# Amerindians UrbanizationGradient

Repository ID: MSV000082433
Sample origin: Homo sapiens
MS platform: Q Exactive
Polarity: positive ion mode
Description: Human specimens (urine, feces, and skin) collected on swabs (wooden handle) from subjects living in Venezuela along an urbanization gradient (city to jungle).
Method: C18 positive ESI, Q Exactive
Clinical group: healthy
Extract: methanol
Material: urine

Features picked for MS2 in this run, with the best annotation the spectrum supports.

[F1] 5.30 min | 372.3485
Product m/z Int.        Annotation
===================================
55.055      53          C4H7+
57.070      251         C4H9+
67.055      61          C5H7+
69.070      301         C5H9+
71.086      151         C5H11+
81.070      278         C6H9+
83.086      238         C6H11+
95.086      304         C7H11+
97.101      440         C7H13+
99.044      999         C5H7O2+
105.070     66          C8H9+
107.086     58          C8H11+
109.101     275         C8H13+
111.117     157         C8H15+
121.101     140         C9H13+
123.117     124         C9H15+
125.133     53          C9H17+
135.117     159         C10H15+
147.117     54          C11H15+
149.133     75          C11H17+
161.133     65          C12H17+
184.074     197
301.289     118         C22H37+ loss of H9NO3
319.299     163         C22H39O+ loss of 2 H2O + NH3
324.327     135         C21H42NO+ loss of CH4O2
354.337     67          C22H44NO2+ loss of H2O
355.265     71
372.349     362         C22H46NO3+ precursor
Result: Best ion formula, uncertain: C22H46NO3+.

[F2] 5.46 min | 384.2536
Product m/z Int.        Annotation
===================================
57.070      159         C4H9+
59.050      909         C3H7O+
74.097      172
76.076      655
81.070      272         C6H9+
83.086      154         C6H11+
87.044      609         C4H7O2+
91.055      143         C7H7+
95.086      246         C7H11+
97.101      144         C7H13+
99.044      213         C5H7O2+
107.086     200         C8H11+
109.102     251         C8H13+
117.092     226         C6H13O2+
119.086     511         C9H11+
121.065     157         C8H9O+
129.070     999         C10H9+
131.085     173         C10H11+
135.117     164         C10H15+
137.060     180         C8H9O2+
161.097     669         C11H13O+
163.148     145         C12H19+
184.074     150
257.131     181
257.914     157
323.742     148
338.342     261
343.209     707
Result: Composition C24H34NO3+; not identified further.

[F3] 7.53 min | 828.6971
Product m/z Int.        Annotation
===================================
57.034      63          C3H5O+
59.050      395         C3H7O+
81.070      37
115.076     43          C6H11O2+
117.091     87          C6H13O2+
252.269     160         C17H34N+
264.268     999         C18H34N+
265.272     69
282.279     83          C18H36NO+
630.621     154         C42H80NO2+
648.627     33
Result: Lipid HexCer 42:1;O3 (C48H93NO9, [M+H]+); chains and positions are not fixed.

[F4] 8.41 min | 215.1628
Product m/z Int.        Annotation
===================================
67.055      225         C5H7+
69.070      252         C5H9+
81.070      547         C6H9+
83.086      306         C6H11+
84.960      242
85.065      194         C5H9O+
91.054      126         C7H7+
93.070      229         C7H9+
95.086      999         C7H11+
97.065      195         C6H9O+
105.034     193
105.070     359         C8H9+
107.086     338         C8H11+
109.101     576         C8H13+
119.086     198         C9H11+ loss of C3H12O3
121.101     329         C9H13+ loss of C3H10O3
133.101     936         C10H13+ loss of C2H10O3
137.132     242         C10H17+ loss of C2H6O3
150.008     409
151.076     204
151.112     828         C10H15O+ loss of C2H8O2
155.070     235
161.096     288
161.133     382         C12H17+ loss of 3 H2O
168.018     293
179.107     390
179.144     178         C12H19O+ loss of 2 H2O
215.164     222         C12H23O3+ precursor
Result: C12H23O3+; most likely C12H22O3 as [M+H]+. No structure assigned.
